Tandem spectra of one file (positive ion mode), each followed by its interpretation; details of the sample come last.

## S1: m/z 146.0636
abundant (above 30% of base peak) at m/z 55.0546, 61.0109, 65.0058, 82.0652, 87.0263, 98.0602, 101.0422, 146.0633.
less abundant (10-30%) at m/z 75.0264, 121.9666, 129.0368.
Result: The ion is C6H12NOS+. Class: Sulfoxides. Confidence 1.00. Observed at 0.6 min. Collision energy 30.
Assigned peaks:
- 55.0546: C4H7+ (C2H5NOS lost)
- 61.0109: C2H5S+ (C4H7NO lost)
- 65.0058: CH5OS+ (C5H7N lost)
- 75.0264: C3H7S+ (C3H5NO lost)
- 82.0652: C5H8N+ (CH4OS lost)
- 87.0263: C4H7S+ (C2H5NO lost)
- 98.0602: C5H8NO+ (CH4S lost)
- 101.0422: C5H9S+ (CH3NO lost)
- 129.0368: C6H9OS+ (NH3 lost)
- 146.0633: precursor

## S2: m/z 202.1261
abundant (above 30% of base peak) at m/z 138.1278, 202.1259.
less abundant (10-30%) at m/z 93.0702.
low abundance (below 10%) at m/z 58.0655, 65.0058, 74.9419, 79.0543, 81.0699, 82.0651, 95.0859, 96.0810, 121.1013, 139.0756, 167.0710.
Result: [M+H]+ of C10H19NOS: 9-methanesulfinylnonanenitrile, C[S+]([O-])CCCCCCCCC#N, or an isomer much like it. Class: Sulfoxides. Confidence 0.91. Observed at 0.6 min. Collision energy 30.
Possible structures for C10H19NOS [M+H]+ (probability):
- 9-methanesulfinylnonanenitrile, C[S+]([O-])CCCCCCCCC#N (0.47)
- other (0.53)
Assigned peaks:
- 58.0655: C3H8N+
- 65.0058: CH5OS+
- 79.0543: C6H7+
- 81.0699: C6H9+
- 82.0651: C5H8N+
- 93.0702: C7H9+
- 95.0859: C7H11+
- 96.0810: C6H10N+
- 121.1013: C9H13+ (CH7NOS lost)
- 138.1278: C9H16N+ (CH4OS lost)
- 202.1259: precursor

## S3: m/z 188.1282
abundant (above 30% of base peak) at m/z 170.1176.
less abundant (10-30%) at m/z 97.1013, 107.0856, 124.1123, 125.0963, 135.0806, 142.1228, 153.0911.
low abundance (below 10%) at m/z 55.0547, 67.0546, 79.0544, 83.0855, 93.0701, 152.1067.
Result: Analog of Azelaic acid (O=C(O)CCCCCCCC(=O)O); mass difference -0.9840, +HN -O. (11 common, 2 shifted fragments) So [M+H]+ of C9H17NO3. Most simply O replaced by NH (such as acid to amide), position undetermined. The scaffold is a hypothesis. Observed at 0.6 min. Collision energy 30.
Assigned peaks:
- 55.0547: C4H7+
- 67.0546: C5H7+
- 79.0544: C6H7+
- 83.0855: C6H11+
- 93.0701: C7H9+ (C2H9NO3 lost)
- 97.1013: C7H13+ (C2H5NO3 lost)
- 107.0856: C8H11+ (CH7NO3 lost)
- 124.1123: C8H14N+ (CH2O2 + H2O lost)
- 125.0963: C8H13O+ (CH5NO2 lost)
- 135.0806: C9H11O+ (2 H2O + NH3 lost)
- 142.1228: C8H16NO+ (CH2O2 lost)
- 152.1067: C9H14NO+ (2 H2O lost)
- 153.0911: C9H13O2+ (H2O + NH3 lost)
- 170.1176: C9H16NO2+ (H2O lost)

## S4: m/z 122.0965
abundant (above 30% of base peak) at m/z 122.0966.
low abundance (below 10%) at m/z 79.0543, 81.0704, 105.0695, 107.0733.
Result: The ion is C8H12N+. Confidence 1.00. Observed at 0.6 min. Collision energy 30.
Assigned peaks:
- 79.0543: C6H7+ (C2H5N lost)
- 81.0704: C6H9+ (C2H3N lost)
- 105.0695: C8H9+ (NH3 lost)
- 107.0733: C7H9N+•
- 122.0966: precursor

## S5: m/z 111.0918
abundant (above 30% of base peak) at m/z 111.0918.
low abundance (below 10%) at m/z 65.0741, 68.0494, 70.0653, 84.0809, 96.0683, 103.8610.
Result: The ion is C6H11N2+. Confidence 1.00. Observed at 0.6 min. Collision energy 30.
Assigned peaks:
- 68.0494: C4H6N+ (C2H5N lost)
- 70.0653: C4H8N+ (C2H3N lost)
- 84.0809: C5H10N+ (HCN lost)
- 111.0918: precursor

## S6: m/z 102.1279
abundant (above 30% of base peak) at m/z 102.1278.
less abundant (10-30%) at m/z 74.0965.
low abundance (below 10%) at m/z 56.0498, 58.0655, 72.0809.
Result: C6H16N+; most likely C6H15N as [M+H]+. No structure assigned. Confidence 0.92. Observed at 0.6 min. Collision energy 30.
Possible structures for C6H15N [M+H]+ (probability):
- Triethylamine, CCN(CC)CC (0.45)
- other (0.55)
Assigned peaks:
- 58.0655: C3H8N+ (C3H8 lost)
- 72.0809: C4H10N+ (C2H6 lost)
- 74.0965: C4H12N+ (C2H4 lost)
- 102.1278: precursor

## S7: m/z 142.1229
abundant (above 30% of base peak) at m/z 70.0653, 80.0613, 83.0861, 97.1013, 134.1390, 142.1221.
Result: The ion is C8H16NO+. Confidence 0.97. Observed at 0.6 min. Collision energy 30.
Assigned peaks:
- 70.0653: C4H8N+ (C4H8O lost)
- 83.0861: C6H11+ (C2H5NO lost)
- 97.1013: C7H13+ (CH3NO lost)
- 142.1221: precursor

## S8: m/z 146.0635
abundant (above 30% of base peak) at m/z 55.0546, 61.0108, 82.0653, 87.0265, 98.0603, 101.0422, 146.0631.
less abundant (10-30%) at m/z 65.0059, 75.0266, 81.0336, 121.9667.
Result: The ion is C6H12NOS+. Class: Sulfoxides. Confidence 1.00. Observed at 0.6 min. Collision energy 30.
Assigned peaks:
- 55.0546: C4H7+ (C2H5NOS lost)
- 61.0108: C2H5S+ (C4H7NO lost)
- 65.0059: CH5OS+ (C5H7N lost)
- 75.0266: C3H7S+ (C3H5NO lost)
- 81.0336: C5H5O+ (CH7NS lost)
- 82.0653: C5H8N+ (CH4OS lost)
- 87.0265: C4H7S+ (C2H5NO lost)
- 98.0603: C5H8NO+ (CH4S lost)
- 101.0422: C5H9S+ (CH3NO lost)
- 146.0631: precursor

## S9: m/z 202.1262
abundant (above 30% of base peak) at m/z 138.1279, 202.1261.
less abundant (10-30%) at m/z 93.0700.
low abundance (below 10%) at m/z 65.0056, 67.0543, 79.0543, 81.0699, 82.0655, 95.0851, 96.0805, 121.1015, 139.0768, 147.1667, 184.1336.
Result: [M+H]+ of C10H19NOS: 9-methanesulfinylnonanenitrile, C[S+]([O-])CCCCCCCCC#N, or an isomer much like it. Confidence 0.91. Observed at 0.6 min. Collision energy 30.
Possible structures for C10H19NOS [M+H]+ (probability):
- 9-methanesulfinylnonanenitrile, C[S+]([O-])CCCCCCCCC#N (0.46)
- other (0.54)
Assigned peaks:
- 65.0056: CH5OS+
- 67.0543: C5H7+
- 79.0543: C6H7+
- 81.0699: C6H9+
- 82.0655: C5H8N+
- 93.0700: C7H9+
- 95.0851: C7H11+
- 96.0805: C6H10N+
- 121.1015: C9H13+ (CH7NOS lost)
- 138.1279: C9H16N+ (CH4OS lost)
- 202.1261: precursor

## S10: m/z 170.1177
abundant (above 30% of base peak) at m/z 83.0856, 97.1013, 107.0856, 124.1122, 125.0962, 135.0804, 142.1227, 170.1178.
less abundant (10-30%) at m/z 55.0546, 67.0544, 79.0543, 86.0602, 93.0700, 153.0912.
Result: The ion is C9H16NO2+. Confidence 1.00. Observed at 0.6 min. Collision energy 30.
Assigned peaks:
- 55.0546: C4H7+
- 67.0544: C5H7+
- 79.0543: C6H7+ (C3H9NO2 lost)
- 83.0856: C6H11+ (C3H5NO2 lost)
- 86.0602: C4H8NO+ (C5H8O lost)
- 93.0700: C7H9+ (C2H7NO2 lost)
- 97.1013: C7H13+ (C2H3NO2 lost)
- 107.0856: C8H11+ (CH5NO2 lost)
- 124.1122: C8H14N+ (CH2O2 lost)
- 125.0962: C8H13O+ (CH3NO lost)
- 135.0804: C9H11O+ (H2O + NH3 lost)
- 142.1227: C8H16NO+ (CO lost)
- 153.0912: C9H13O2+ (NH3 lost)
- 170.1178: precursor

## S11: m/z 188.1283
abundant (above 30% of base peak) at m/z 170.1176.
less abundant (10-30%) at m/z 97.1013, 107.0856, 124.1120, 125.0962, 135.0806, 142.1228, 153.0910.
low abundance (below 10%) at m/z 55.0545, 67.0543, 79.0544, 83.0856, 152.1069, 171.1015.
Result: C9H18NO3+; most likely C9H17NO3 as [M+H]+. No structure assigned. Class: Fatty Acyls. Confidence 0.98. Observed at 0.6 min. Collision energy 30.
Possible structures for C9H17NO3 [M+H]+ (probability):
- 9-amino-9-oxononanoic acid, NC(=O)CCCCCCCC(=O)O (0.35)
- 8-amino-7-oxononanoic acid, CC(N)C(=O)CCCCCC(=O)O (0.07)
- 8-amino-2-methyl-8-oxooctanoic acid, CC(CCCCCC(N)=O)C(=O)O (0.05)
- other (0.53)
Assigned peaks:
- 79.0544: C6H7+
- 83.0856: C6H11+
- 97.1013: C7H13+ (C2H5NO3 lost)
- 107.0856: C8H11+ (CH7NO3 lost)
- 124.1120: C8H14N+ (CH2O2 + H2O lost)
- 125.0962: C8H13O+ (CH5NO2 lost)
- 135.0806: C9H11O+ (2 H2O + NH3 lost)
- 142.1228: C8H16NO+ (CH2O2 lost)
- 152.1069: C9H14NO+ (2 H2O lost)
- 153.0910: C9H13O2+ (H2O + NH3 lost)
- 170.1176: C9H16NO2+ (H2O lost)

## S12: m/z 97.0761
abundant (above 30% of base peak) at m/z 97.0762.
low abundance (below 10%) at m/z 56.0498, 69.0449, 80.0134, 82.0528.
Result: The ion is C5H9N2+. Confidence 1.00. Observed at 0.7 min. Collision energy 30.
Assigned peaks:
- 56.0498: C3H6N+ (C2H3N lost)
- 69.0449: C3H5N2+ (C2H4 lost)
- 97.0762: precursor

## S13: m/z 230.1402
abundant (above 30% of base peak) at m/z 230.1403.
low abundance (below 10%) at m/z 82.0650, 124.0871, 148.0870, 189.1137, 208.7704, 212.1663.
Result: The ion is C12H16N5+. Class: Diazines. Confidence 0.94. Observed at 0.7 min. Collision energy 30.
Assigned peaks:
- 82.0650: C5H8N+
- 124.0871: C6H10N3+
- 148.0870: C8H10N3+ (C4H6N2 lost)
- 189.1137: C10H13N4+ (C2H3N lost)
- 230.1403: precursor

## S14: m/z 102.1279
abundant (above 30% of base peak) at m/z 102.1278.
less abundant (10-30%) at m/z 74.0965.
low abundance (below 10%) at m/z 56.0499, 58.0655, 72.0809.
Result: C6H16N+; most likely C6H15N as [M+H]+. No structure assigned. Class: Organonitrogen compounds. Confidence 0.92. Observed at 0.7 min. Collision energy 30.
Possible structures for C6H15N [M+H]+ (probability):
- Triethylamine, CCN(CC)CC (0.45)
- other (0.55)
Assigned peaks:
- 58.0655: C3H8N+ (C3H8 lost)
- 72.0809: C4H10N+ (C2H6 lost)
- 74.0965: C4H12N+ (C2H4 lost)
- 102.1278: precursor

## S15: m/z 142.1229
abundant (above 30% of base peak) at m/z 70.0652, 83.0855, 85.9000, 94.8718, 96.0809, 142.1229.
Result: The ion is C8H16NO+. Confidence 0.97. Observed at 0.7 min. Collision energy 30.
Assigned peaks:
- 70.0652: C4H8N+ (C4H8O lost)
- 83.0855: C6H11+ (C2H5NO lost)
- 96.0809: C6H10N+ (C2H6O lost)
- 142.1229: precursor

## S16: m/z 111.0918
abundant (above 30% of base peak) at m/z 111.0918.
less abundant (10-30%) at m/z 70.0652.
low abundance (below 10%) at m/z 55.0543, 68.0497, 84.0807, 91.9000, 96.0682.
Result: The ion is C6H11N2+. Confidence 1.00. Observed at 0.7 min. Collision energy 30.
Assigned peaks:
- 55.0543: C4H7+ (C2H4N2 lost)
- 68.0497: C4H6N+ (C2H5N lost)
- 70.0652: C4H8N+ (C2H3N lost)
- 84.0807: C5H10N+ (HCN lost)
- 111.0918: precursor

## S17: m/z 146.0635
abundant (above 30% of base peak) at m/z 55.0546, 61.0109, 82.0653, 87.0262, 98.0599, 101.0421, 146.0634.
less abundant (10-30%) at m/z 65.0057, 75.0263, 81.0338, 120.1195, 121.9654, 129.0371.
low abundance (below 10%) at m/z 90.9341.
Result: The ion is C6H12NOS+. Class: Sulfoxides. Confidence 1.00. Observed at 0.7 min. Collision energy 30.
Assigned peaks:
- 55.0546: C4H7+ (C2H5NOS lost)
- 61.0109: C2H5S+ (C4H7NO lost)
- 65.0057: CH5OS+ (C5H7N lost)
- 75.0263: C3H7S+ (C3H5NO lost)
- 81.0338: C5H5O+ (CH7NS lost)
- 82.0653: C5H8N+ (CH4OS lost)
- 87.0262: C4H7S+ (C2H5NO lost)
- 98.0599: C5H8NO+ (CH4S lost)
- 101.0421: C5H9S+ (CH3NO lost)
- 129.0371: C6H9OS+ (NH3 lost)
- 146.0634: precursor

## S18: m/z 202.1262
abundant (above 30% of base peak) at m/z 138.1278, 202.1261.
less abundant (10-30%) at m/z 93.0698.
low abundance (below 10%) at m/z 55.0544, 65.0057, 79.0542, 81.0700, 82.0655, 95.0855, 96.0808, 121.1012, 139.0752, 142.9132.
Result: C10H19NOS, [M+H]+: 9-methanesulfinylnonanenitrile or an isomer (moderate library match). CS(=O)CCCCCCCCC#N. Observed at 0.7 min. Collision energy 30.
Assigned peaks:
- 79.0542: C6H7+
- 81.0700: C6H9+
- 82.0655: C5H8N+
- 93.0698: C7H9+
- 95.0855: C7H11+
- 96.0808: C6H10N+
- 121.1012: C9H13+ (CH7NOS lost)
- 138.1278: C9H16N+ (CH4OS lost)
- 202.1261: precursor

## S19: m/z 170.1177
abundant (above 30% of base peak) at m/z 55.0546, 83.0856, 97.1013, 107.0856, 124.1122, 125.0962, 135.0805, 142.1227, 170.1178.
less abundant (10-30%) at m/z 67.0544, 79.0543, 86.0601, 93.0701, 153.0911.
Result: The ion is C9H16NO2+. Confidence 1.00. Observed at 0.7 min. Collision energy 30.
Assigned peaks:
- 55.0546: C4H7+
- 67.0544: C5H7+
- 79.0543: C6H7+ (C3H9NO2 lost)
- 83.0856: C6H11+ (C3H5NO2 lost)
- 86.0601: C4H8NO+ (C5H8O lost)
- 93.0701: C7H9+ (C2H7NO2 lost)
- 97.1013: C7H13+ (C2H3NO2 lost)
- 107.0856: C8H11+ (CH5NO2 lost)
- 124.1122: C8H14N+ (CH2O2 lost)
- 125.0962: C8H13O+ (CH3NO lost)
- 135.0805: C9H11O+ (H2O + NH3 lost)
- 142.1227: C8H16NO+ (CO lost)
- 153.0911: C9H13O2+ (NH3 lost)
- 170.1178: precursor

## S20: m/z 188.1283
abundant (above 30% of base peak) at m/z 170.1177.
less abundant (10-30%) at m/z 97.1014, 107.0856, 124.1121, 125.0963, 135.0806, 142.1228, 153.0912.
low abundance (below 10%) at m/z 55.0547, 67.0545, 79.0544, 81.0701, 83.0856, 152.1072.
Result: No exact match. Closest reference: Azelaic acid, O=C(O)CCCCCCCC(=O)O ([M+H]+ 189.1121), shifted by -0.9840 (+HN -O). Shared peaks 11, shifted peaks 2. So [M+H]+ of C9H17NO3. Most simply O replaced by NH (such as acid to amide), position undetermined. Treat the relationship as a lead only. Observed at 0.7 min. Collision energy 30.
Assigned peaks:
- 55.0547: C4H7+
- 67.0545: C5H7+
- 79.0544: C6H7+
- 81.0701: C6H9+
- 83.0856: C6H11+
- 97.1014: C7H13+ (C2H5NO3 lost)
- 107.0856: C8H11+ (CH7NO3 lost)
- 124.1121: C8H14N+ (CH2O2 + H2O lost)
- 125.0963: C8H13O+ (CH5NO2 lost)
- 135.0806: C9H11O+ (2 H2O + NH3 lost)
- 142.1228: C8H16NO+ (CH2O2 lost)
- 152.1072: C9H14NO+ (2 H2O lost)
- 153.0912: C9H13O2+ (H2O + NH3 lost)
- 170.1177: C9H16NO2+ (H2O lost)

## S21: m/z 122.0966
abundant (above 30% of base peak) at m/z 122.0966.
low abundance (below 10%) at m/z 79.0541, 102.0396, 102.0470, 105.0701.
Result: The ion is C8H12N+. Confidence 1.00. Observed at 0.7 min. Collision energy 30.
Assigned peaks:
- 79.0541: C6H7+ (C2H5N lost)
- 105.0701: C8H9+ (NH3 lost)
- 122.0966: precursor

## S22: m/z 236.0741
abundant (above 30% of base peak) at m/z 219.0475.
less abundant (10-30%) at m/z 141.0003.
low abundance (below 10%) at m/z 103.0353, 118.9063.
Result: The ion is C12H14NO2S+. Confidence 0.93. Observed at 0.7 min. Collision energy 30.
Assigned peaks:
- 141.0003: C6H5O2S+ (C6H9N lost)
- 219.0475: C12H11O2S+ (NH3 lost)

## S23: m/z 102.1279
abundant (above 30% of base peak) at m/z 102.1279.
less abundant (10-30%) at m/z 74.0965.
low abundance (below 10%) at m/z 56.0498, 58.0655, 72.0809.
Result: C6H16N+; most likely C6H15N as [M+H]+. No structure assigned. Class: Organonitrogen compounds. Confidence 0.92. Observed at 0.7 min. Collision energy 30.
Possible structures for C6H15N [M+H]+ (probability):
- Triethylamine, CCN(CC)CC (0.45)
- other (0.55)
Assigned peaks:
- 58.0655: C3H8N+ (C3H8 lost)
- 72.0809: C4H10N+ (C2H6 lost)
- 74.0965: C4H12N+ (C2H4 lost)
- 102.1279: precursor

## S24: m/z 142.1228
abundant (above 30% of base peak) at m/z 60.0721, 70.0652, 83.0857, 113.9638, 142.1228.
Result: The ion is C8H16NO+. Confidence 0.98. Observed at 0.7 min. Collision energy 30.
Assigned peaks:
- 70.0652: C4H8N+ (C4H8O lost)
- 83.0857: C6H11+ (C2H5NO lost)
- 142.1228: precursor

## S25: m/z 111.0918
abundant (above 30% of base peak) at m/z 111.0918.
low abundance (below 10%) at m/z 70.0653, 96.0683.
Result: The ion is C6H11N2+. Confidence 0.99. Observed at 0.7 min. Collision energy 30.
Assigned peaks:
- 70.0653: C4H8N+ (C2H3N lost)
- 111.0918: precursor

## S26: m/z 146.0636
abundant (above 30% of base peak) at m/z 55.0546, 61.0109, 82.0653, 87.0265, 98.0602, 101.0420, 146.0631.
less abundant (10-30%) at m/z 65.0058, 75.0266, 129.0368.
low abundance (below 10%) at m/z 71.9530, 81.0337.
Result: The ion is C6H12NOS+. Class: Sulfoxides. Confidence 1.00. Observed at 0.7 min. Collision energy 30.
Assigned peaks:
- 55.0546: C4H7+ (C2H5NOS lost)
- 61.0109: C2H5S+ (C4H7NO lost)
- 65.0058: CH5OS+ (C5H7N lost)
- 75.0266: C3H7S+ (C3H5NO lost)
- 81.0337: C5H5O+ (CH7NS lost)
- 82.0653: C5H8N+ (CH4OS lost)
- 87.0265: C4H7S+ (C2H5NO lost)
- 98.0602: C5H8NO+ (CH4S lost)
- 101.0420: C5H9S+ (CH3NO lost)
- 129.0368: C6H9OS+ (NH3 lost)
- 146.0631: precursor

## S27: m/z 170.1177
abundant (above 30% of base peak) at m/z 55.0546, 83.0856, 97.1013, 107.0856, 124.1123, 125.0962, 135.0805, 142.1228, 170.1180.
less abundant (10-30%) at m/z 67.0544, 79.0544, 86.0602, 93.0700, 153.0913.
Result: The ion is C9H16NO2+. Confidence 1.00. Observed at 0.7 min. Collision energy 30.
Assigned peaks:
- 55.0546: C4H7+
- 67.0544: C5H7+
- 79.0544: C6H7+ (C3H9NO2 lost)
- 83.0856: C6H11+ (C3H5NO2 lost)
- 86.0602: C4H8NO+ (C5H8O lost)
- 93.0700: C7H9+ (C2H7NO2 lost)
- 97.1013: C7H13+ (C2H3NO2 lost)
- 107.0856: C8H11+ (CH5NO2 lost)
- 124.1123: C8H14N+ (CH2O2 lost)
- 125.0962: C8H13O+ (CH3NO lost)
- 135.0805: C9H11O+ (H2O + NH3 lost)
- 142.1228: C8H16NO+ (CO lost)
- 153.0913: C9H13O2+ (NH3 lost)
- 170.1180: precursor

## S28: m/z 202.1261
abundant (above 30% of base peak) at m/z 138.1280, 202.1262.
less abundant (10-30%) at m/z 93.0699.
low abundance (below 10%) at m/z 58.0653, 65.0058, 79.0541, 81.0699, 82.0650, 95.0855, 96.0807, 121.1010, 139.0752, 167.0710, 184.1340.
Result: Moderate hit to 9-methanesulfinylnonanenitrile, CS(=O)CCCCCCCCC#N; C10H19NOS as [M+H]+. The formula is firmer than the structure. Belongs to Organosulfur compounds / Sulfoxides. Observed at 0.7 min. Collision energy 30.
Assigned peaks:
- 79.0541: C6H7+
- 81.0699: C6H9+
- 82.0650: C5H8N+
- 93.0699: C7H9+
- 95.0855: C7H11+
- 96.0807: C6H10N+
- 121.1010: C9H13+ (CH7NOS lost)
- 138.1280: C9H16N+ (CH4OS lost)
- 202.1262: precursor

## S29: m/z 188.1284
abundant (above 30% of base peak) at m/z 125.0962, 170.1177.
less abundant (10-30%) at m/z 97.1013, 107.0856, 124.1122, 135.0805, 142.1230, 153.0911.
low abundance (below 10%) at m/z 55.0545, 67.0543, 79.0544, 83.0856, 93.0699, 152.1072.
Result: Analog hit: Azelaic acid | O=C(O)CCCCCCCC(=O)O | [M+H]+ | delta -0.9840 | +HN -O. 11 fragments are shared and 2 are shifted. So [M+H]+ of C9H17NO3. Likely change: O replaced by NH (such as acid to amide). Treat the relationship as a lead only. Observed at 0.7 min. Collision energy 30.
Assigned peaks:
- 55.0545: C4H7+
- 67.0543: C5H7+
- 79.0544: C6H7+
- 83.0856: C6H11+
- 93.0699: C7H9+ (C2H9NO3 lost)
- 97.1013: C7H13+ (C2H5NO3 lost)
- 107.0856: C8H11+ (CH7NO3 lost)
- 124.1122: C8H14N+ (CH2O2 + H2O lost)
- 125.0962: C8H13O+ (CH5NO2 lost)
- 135.0805: C9H11O+ (2 H2O + NH3 lost)
- 142.1230: C8H16NO+ (CH2O2 lost)
- 152.1072: C9H14NO+ (2 H2O lost)
- 153.0911: C9H13O2+ (H2O + NH3 lost)
- 170.1177: C9H16NO2+ (H2O lost)

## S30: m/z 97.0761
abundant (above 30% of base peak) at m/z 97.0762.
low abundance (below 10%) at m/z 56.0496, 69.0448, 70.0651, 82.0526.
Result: The ion is C5H9N2+. Confidence 1.00. Observed at 0.8 min. Collision energy 30.
Assigned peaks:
- 56.0496: C3H6N+ (C2H3N lost)
- 69.0448: C3H5N2+ (C2H4 lost)
- 70.0651: C4H8N+ (HCN lost)
- 97.0762: precursor

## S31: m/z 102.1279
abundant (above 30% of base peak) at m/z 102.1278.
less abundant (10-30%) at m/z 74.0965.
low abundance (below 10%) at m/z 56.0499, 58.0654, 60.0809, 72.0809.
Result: C6H16N+; most likely C6H15N as [M+H]+. No structure assigned. Class: Organonitrogen compounds. Confidence 0.92. Observed at 0.8 min. Collision energy 30.
Possible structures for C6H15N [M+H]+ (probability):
- Triethylamine, CCN(CC)CC (0.45)
- other (0.55)
Assigned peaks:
- 58.0654: C3H8N+ (C3H8 lost)
- 72.0809: C4H10N+ (C2H6 lost)
- 74.0965: C4H12N+ (C2H4 lost)
- 102.1278: precursor

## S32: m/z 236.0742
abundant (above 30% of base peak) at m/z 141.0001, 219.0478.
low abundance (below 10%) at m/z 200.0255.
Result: The ion is C12H14NO2S+. Confidence 1.00. Observed at 0.8 min. Collision energy 30.
Assigned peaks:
- 141.0001: C6H5O2S+ (C6H9N lost)
- 219.0478: C12H11O2S+ (NH3 lost)

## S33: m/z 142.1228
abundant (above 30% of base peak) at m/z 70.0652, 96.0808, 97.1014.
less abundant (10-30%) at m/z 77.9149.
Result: The ion is C8H16NO+. Confidence 0.99. Observed at 0.8 min. Collision energy 30.
Assigned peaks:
- 70.0652: C4H8N+ (C4H8O lost)
- 96.0808: C6H10N+ (C2H6O lost)
- 97.1014: C7H13+ (CH3NO lost)

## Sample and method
Organism: Arabidopsis thaliana
Mass spectrometer: Thermo Q Exactive HF hybrid Orbitrap
Method: HILIC amide, positive mode
Material: plant tissue
Study: Arabidopsis Nit1 knockout metabolomics
